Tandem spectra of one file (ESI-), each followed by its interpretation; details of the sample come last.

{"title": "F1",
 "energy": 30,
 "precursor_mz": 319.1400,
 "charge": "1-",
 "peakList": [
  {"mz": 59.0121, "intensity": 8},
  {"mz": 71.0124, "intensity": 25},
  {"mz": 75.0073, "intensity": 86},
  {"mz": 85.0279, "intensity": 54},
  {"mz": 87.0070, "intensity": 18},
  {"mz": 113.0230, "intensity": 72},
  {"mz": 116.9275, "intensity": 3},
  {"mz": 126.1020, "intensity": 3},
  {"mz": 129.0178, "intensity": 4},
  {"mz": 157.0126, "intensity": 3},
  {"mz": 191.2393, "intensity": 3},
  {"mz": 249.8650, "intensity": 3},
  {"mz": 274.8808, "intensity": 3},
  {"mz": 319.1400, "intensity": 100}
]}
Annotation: Likely formula C14H24O8 ([M-H]-, ion C14H23O8-). RT 6.2 min.
Peaks:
59.0121 C2H3O2-
71.0124 C3H3O2-
75.0073 C2H3O3-
85.0279 C4H5O2-
87.0070 C3H3O3-
113.0230 C5H5O3-
129.0178 C5H5O4-
157.0126 C6H5O5-
319.1400 C14H23O8- precursor

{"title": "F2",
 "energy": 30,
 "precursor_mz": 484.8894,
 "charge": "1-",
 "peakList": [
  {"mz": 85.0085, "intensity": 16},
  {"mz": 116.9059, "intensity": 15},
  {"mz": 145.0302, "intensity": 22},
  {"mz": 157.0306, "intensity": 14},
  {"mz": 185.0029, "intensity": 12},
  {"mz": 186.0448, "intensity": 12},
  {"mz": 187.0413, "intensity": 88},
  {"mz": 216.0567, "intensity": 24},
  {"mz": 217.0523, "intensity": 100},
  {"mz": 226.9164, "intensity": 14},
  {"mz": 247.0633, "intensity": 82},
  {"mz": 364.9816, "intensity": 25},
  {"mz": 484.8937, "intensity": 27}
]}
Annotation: Not annotated. RT 7.1 min.

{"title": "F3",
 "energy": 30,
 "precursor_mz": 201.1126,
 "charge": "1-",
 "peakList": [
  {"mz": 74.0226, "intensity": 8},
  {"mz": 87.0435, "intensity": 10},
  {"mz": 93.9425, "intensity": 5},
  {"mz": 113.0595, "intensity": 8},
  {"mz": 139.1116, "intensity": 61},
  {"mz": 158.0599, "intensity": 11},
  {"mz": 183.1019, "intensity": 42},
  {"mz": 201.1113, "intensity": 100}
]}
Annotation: Likely formula C10H18O4 ([M-H]-, ion C10H17O4-). Likely class: Fatty Acyls. RT 6.0 min.
Possible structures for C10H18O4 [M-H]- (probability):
Sebacic acid, O=C(O)CCCCCCCCC(=O)O (0.49)
4,5-dimethyloctanedioic acid, CC(CCC(=O)O)C(C)CCC(=O)O (0.05)
something else (0.46)
Peaks:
87.0435 C4H7O2-
113.0595 C6H9O2- (loss of C4H8O2)
139.1116 C9H15O- (loss of CH2O3)
183.1019 C10H15O3- (loss of H2O)
201.1113 C10H17O4- precursor

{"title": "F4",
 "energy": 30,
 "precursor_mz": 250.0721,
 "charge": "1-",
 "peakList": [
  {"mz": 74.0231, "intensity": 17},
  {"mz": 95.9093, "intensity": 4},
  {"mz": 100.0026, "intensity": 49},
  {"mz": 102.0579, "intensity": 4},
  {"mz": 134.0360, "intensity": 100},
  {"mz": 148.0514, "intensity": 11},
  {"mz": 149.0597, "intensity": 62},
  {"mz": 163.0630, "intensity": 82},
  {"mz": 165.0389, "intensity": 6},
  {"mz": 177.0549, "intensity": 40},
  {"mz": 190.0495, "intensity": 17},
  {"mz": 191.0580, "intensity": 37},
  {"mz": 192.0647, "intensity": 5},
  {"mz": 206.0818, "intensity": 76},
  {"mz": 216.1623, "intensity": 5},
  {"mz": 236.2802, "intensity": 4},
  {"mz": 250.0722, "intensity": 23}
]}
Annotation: Composition C12H12NO5-; not identified further. Likely class: Carboxylic acids and derivatives. RT 6.3 min.
Peaks:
74.0231 C2H4NO2-
100.0026 C3H2NO3-
149.0597 C9H9O2-
177.0549 C10H9O3- (loss of C2H3NO2)
190.0495 C10H8NO3- (loss of C2H4O2)
192.0647 C10H10NO3- (loss of C2H2O2)
206.0818 C11H12NO3- (loss of CO2)
250.0722 C12H12NO5- precursor

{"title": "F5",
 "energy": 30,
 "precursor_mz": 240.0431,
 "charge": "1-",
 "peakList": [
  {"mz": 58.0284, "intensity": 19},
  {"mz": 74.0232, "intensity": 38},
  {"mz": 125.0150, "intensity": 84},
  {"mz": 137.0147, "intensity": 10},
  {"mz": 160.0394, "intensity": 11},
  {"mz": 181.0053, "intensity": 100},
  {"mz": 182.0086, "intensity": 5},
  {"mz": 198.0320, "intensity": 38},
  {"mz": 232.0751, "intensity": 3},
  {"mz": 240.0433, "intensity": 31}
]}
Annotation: Likely formula C11H12ClNO3 ([M-H]-, ion C11H11ClNO3-). Likely class: Carboxylic acids and derivatives. RT 7.2 min.
Possible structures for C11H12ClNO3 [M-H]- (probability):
N-acetyl-4-chlorophenylalanine, CC(=O)NC(Cc1ccc(Cl)cc1)C(=O)O (0.17)
2-acetamido-3-(2-chlorophenyl)propanoic acid, CC(=O)NC(Cc1ccccc1Cl)C(=O)O (0.14)
2-acetamido-3-(3-chlorophenyl)propanoic acid, CC(=O)NC(Cc1cccc(Cl)c1)C(=O)O (0.04)
something else (0.65)
Peaks:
58.0284 C2H4NO-
74.0232 C2H4NO2-
125.0150 C7H6Cl-
137.0147 C8H6Cl-
160.0394 C9H6NO2- (loss of C2H5ClO)
181.0053 C9H6ClO2- (loss of C2H5NO)
198.0320 C9H9ClNO2- (loss of C2H2O)
240.0433 C11H11ClNO3- precursor

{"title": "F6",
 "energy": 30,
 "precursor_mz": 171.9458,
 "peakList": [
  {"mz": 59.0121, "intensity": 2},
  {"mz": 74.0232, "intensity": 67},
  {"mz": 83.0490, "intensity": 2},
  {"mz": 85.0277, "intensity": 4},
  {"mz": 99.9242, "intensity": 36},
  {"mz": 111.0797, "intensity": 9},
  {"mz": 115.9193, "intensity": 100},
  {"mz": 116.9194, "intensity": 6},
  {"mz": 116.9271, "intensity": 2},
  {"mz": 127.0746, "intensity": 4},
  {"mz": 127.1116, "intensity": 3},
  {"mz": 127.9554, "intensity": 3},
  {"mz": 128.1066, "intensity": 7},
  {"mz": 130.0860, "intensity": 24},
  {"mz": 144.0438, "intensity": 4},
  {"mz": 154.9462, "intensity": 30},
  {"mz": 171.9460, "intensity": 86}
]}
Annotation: Unknown. RT 6.9 min.

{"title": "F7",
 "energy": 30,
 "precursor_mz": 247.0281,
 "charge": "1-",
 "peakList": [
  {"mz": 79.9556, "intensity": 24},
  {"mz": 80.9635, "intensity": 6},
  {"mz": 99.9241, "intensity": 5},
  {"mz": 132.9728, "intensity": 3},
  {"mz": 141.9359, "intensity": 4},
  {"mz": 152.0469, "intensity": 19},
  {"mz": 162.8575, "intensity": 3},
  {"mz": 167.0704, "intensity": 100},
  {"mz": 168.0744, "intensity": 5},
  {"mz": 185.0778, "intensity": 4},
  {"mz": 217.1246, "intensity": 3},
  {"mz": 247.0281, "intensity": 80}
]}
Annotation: Likely formula C9H12O6S ([M-H]-, ion C9H11O6S-). RT 6.3 min.
Peaks:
80.9635 HO3S-
167.0704 C9H11O3- (loss of SO3)
247.0281 C9H11O6S- precursor

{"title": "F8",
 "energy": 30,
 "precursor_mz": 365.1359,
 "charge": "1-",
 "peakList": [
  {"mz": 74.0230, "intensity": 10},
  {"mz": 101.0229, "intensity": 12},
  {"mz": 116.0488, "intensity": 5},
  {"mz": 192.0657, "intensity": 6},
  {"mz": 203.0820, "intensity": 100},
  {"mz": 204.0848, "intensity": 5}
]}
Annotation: Likely formula C17H22N2O7 ([M-H]-, ion C17H21N2O7-). Likely class: Carboxylic acids and derivatives. RT 6.4 min.
Possible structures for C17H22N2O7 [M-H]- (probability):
1-beta-D-Glucopyranosyl-L-tryptophan, NC(Cc1cn(C2OC(CO)C(O)C(O)C2O)c2ccccc12)C(=O)O (0.07)
N-(1-Deoxy-1-fructosyl)tryptophan, O=C(O)C(Cc1c[nH]c2ccccc12)NCC1(O)OC(CO)C(O)C1O (0.05)
NC(Cc1c[nH]c2ccccc12)C(=O)OCC1OC(O)C(O)C(O)C1O (0.05)
NC(Cc1c[nH]c2ccccc12)C(=O)OCC1OC(O)(CO)C(O)C1O (0.03)
NC(Cc1c[nH]c2ccccc12)C(=O)OC1C(O)OC(CO)C(O)C1O (0.03)
something else (0.77)
Peaks:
74.0230 C2H4NO2-
101.0229 C4H5O3-
116.0488 C8H6N-
192.0657 C10H10NO3-
203.0820 C11H11N2O2-

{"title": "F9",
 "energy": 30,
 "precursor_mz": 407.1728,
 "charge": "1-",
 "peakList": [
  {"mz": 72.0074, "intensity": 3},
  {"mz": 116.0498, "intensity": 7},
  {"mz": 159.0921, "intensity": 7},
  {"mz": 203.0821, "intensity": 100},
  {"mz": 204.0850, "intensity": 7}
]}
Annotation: Composition C22H23N4O4-; not identified further. RT 6.3 min.
Peaks:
116.0498 C8H6N-
159.0921 C10H11N2-
203.0821 C11H11N2O2-

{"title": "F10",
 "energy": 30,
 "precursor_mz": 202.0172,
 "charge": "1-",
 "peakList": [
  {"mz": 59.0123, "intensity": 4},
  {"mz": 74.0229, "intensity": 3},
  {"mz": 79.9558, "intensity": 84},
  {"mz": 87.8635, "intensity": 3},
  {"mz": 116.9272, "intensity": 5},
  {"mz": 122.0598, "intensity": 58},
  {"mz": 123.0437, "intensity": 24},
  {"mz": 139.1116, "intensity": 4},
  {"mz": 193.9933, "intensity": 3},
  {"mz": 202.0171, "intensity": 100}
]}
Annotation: Likely formula C7H9NO4S ([M-H]-, ion C7H8NO4S-). RT 6.9 min.
Possible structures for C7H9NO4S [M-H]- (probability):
NCc1cccc(OS(=O)(=O)O)c1 (in silico) (0.07)
2-amino-p-cresol sulfate, Cc1ccc(OS(=O)(=O)O)cc1N (0.04)
something else (0.89)
Peaks:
59.0123 C2H3O2-
74.0229 C2H4NO2-
122.0598 C7H8NO- (loss of SO3)
123.0437 C7H7O2- (loss of HNO2S)
202.0171 C7H8NO4S- precursor

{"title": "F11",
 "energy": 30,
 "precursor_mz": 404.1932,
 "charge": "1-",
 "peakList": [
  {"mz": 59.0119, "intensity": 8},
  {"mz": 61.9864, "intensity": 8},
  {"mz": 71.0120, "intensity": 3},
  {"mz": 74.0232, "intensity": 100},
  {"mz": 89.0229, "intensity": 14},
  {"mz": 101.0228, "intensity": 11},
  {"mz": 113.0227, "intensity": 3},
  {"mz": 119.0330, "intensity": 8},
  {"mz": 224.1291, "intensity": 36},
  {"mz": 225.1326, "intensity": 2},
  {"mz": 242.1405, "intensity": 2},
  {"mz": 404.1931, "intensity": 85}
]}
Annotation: Likely formula C18H31NO9 ([M-H]-, ion C18H30NO9-). RT 6.6 min.
Peaks:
59.0119 C2H3O2-
74.0232 C2H4NO2-
89.0229 C3H5O3-
101.0228 C4H5O3-
119.0330 C4H7O4-
224.1291 C12H18NO3-
404.1931 C18H30NO9- precursor

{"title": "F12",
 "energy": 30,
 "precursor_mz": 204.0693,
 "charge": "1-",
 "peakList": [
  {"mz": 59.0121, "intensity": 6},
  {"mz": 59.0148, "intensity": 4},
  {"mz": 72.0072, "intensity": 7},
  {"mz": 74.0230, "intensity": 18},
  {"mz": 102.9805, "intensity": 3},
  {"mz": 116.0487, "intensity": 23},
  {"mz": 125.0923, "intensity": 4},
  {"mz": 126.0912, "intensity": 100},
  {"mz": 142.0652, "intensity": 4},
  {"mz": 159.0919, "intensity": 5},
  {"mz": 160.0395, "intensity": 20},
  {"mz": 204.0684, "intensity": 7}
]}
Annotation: Likely formula C8H15NO3S ([M-H]-, ion C8H14NO3S-). Likely class: Carboxylic acids and derivatives. RT 6.5 min.
Possible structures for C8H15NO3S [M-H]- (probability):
2-(pentanoylamino)-3-sulfanylpropanoic acid, CCCCC(=O)NC(CS)C(=O)O (0.17)
CCC(C)C(=O)NC(CS)C(=O)O (in silico) (0.03)
something else (0.80)
Peaks:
59.0121 C2H3O2-
72.0072 C2H2NO2-
74.0230 C2H4NO2-
116.0487 C8H6N- (loss of H8O3S)
126.0912 C7H12NO- (loss of CH2O2S)
204.0684 C8H14NO3S- precursor

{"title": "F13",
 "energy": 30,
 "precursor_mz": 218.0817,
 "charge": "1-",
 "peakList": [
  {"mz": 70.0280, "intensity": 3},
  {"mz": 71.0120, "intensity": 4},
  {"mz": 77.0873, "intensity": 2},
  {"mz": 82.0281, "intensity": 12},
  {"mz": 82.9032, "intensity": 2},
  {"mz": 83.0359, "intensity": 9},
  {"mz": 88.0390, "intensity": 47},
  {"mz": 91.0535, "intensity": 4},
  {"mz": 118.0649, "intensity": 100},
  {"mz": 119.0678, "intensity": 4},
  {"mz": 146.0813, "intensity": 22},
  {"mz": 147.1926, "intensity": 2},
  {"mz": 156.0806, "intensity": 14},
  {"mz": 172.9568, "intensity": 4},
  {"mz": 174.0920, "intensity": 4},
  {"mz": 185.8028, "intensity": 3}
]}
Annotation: Likely formula C12H13NO3 ([M-H]-, ion C12H12NO3-). RT 6.8 min.
Peaks:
82.0281 C4H4NO-
88.0390 C3H6NO2-
91.0535 C7H7-
118.0649 C8H8N-
156.0806 C11H10N- (loss of CH2O3)

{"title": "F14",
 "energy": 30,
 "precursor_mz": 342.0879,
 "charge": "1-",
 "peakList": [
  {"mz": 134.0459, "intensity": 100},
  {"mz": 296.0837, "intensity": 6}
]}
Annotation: Composition C12H16N5O5S-; not identified further. RT 7.4 min.

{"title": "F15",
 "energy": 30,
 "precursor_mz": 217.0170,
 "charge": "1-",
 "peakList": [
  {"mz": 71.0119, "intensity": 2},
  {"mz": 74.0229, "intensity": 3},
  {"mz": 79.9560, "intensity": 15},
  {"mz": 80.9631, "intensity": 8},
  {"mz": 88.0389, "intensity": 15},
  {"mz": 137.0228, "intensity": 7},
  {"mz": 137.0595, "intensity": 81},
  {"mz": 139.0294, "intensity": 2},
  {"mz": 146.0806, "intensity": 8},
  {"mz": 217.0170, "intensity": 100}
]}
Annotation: Likely formula C8H10O5S ([M-H]-, ion C8H9O5S-). Likely class: Organic sulfuric acids and derivatives. RT 6.1 min.
Possible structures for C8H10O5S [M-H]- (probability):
2-methoxy-4-methylphenol sulfate, COc1cc(C)ccc1OS(=O)(=O)O (0.12)
(5-ethyl-2-hydroxyphenyl)oxidanesulfonic acid, CCc1ccc(O)c(OS(=O)(=O)O)c1 (0.10)
Tyrosol 4-sulfate, O=S(=O)(O)Oc1ccc(CCO)cc1 (0.04)
(4-ethyl-2-hydroxyphenyl) hydrogen sulfate, CCc1ccc(OS(=O)(=O)O)c(O)c1 (in silico) (0.03)
something else (0.71)
Peaks:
80.9631 HO3S-
137.0228 C7H5O3- (loss of CH4O2S)
137.0595 C8H9O2- (loss of SO3)
217.0170 C8H9O5S- precursor

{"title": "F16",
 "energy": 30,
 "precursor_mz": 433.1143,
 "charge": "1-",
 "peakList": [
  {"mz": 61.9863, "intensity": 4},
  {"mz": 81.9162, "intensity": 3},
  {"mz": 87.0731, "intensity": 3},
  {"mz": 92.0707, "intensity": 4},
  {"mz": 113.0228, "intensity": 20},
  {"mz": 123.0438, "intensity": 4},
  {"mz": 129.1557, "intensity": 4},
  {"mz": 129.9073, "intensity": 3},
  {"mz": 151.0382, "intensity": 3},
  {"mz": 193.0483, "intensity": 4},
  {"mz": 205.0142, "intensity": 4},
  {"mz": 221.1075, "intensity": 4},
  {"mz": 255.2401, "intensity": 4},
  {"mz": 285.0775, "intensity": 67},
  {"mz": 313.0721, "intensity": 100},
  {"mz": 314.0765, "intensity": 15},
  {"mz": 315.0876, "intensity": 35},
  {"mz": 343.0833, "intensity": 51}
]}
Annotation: Likely formula C21H22O10 ([M-H]-, ion C21H21O10-). RT 6.5 min.
Peaks:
113.0228 C5H5O3-
123.0438 C7H7O2-
193.0483 C10H9O4-
313.0721 C17H13O6-
315.0876 C17H15O6-

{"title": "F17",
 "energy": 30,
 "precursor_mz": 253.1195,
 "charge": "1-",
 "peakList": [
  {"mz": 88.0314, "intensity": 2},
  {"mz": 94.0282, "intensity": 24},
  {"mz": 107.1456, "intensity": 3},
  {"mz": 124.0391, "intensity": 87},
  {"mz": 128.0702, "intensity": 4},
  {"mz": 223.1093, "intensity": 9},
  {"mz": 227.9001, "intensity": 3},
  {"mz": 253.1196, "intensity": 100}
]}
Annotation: Likely formula C12H18N2O4 ([M-H]-, ion C12H17N2O4-). RT 6.2 min.
Possible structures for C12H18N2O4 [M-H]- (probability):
pyrraline, NC(CCCCn1c(C=O)ccc1CO)C(=O)O (0.23)
Pyridosine, Cc1cc(=O)c(O)cn1CCCCC(N)C(=O)O (0.06)
NC(CCCC[n+]1cc([O-])cc(CO)c1)C(=O)O (0.03)
CCCCC(Nn1c(C=O)ccc1CO)C(=O)O (0.03)
something else (0.65)
Peaks:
94.0282 C5H4NO-
124.0391 C6H6NO2-
128.0702 C6H10NO2-
223.1093 C11H15N2O3- (loss of CH2O)
253.1196 C12H17N2O4- precursor

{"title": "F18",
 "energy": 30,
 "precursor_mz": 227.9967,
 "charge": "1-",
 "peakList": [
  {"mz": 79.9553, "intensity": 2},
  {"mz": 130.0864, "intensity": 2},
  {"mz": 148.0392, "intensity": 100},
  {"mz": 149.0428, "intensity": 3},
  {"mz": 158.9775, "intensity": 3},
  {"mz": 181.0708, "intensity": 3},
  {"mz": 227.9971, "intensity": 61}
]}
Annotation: Likely formula C8H7NO5S ([M-H]-, ion C8H6NO5S-). RT 6.6 min.
Possible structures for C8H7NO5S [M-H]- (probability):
(5-hydroxy-1H-indol-6-yl) hydrogen sulfate, O=S(=O)(O)Oc1cc2[nH]ccc2cc1O (0.07)
5,6-dihydroxyindole-1-sulfonic acid, O=S(=O)(O)n1ccc2cc(O)c(O)cc21 (0.04)
N#CCc1ccc(O)c(OS(=O)(=O)O)c1 (in silico) (0.03)
something else (0.86)
Peaks:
148.0392 C8H6NO2- (loss of SO3)
227.9971 C8H6NO5S- precursor

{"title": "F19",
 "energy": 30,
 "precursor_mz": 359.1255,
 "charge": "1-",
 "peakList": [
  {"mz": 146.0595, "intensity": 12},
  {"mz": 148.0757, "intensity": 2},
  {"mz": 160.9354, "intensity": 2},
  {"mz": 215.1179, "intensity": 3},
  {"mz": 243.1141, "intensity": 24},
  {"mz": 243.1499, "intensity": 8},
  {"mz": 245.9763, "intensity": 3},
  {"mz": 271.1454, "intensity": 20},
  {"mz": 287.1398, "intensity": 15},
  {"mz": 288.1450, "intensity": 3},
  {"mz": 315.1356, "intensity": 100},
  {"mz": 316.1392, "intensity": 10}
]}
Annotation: Likely formula C18H20N2O6 ([M-H]-, ion C18H19N2O6-). RT 6.6 min.
Possible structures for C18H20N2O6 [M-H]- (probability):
CC1=C(CCC(=O)O)C(=Cc2[nH]c(C=O)c(C)c2CCC(=O)O)NC1=O (in silico) (0.12)
something else (0.88)
Peaks:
146.0595 C9H8NO-
243.1141 C14H15N2O2-
243.1499 C15H19N2O-
271.1454 C16H19N2O2- (loss of C2O4)
287.1398 C16H19N2O3- (loss of C2O3)
315.1356 C17H19N2O4- (loss of CO2)

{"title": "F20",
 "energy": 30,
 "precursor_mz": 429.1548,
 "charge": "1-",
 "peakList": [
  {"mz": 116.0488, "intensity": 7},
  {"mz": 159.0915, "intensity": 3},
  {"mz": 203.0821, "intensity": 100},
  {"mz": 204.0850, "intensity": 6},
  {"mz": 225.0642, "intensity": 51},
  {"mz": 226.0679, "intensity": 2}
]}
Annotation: Composition C22H22N4NaO4-; not identified further. Another ion of the same compound would help confirm this. RT 6.3 min.

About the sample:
Species: Mus musculus
Acquired on: Thermo Q Exactive Orbitrap
Study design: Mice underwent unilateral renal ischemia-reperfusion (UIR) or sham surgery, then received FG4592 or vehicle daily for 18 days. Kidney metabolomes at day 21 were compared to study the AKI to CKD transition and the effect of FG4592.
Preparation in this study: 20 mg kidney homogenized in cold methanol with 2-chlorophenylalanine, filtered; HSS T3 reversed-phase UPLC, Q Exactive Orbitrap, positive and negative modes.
Treatment: unilateral ischemia-reperfusion (UIR)
Method: negative mode
Material: kidney
Strain: C57BL/6
Time: day 21 after surgery
Study: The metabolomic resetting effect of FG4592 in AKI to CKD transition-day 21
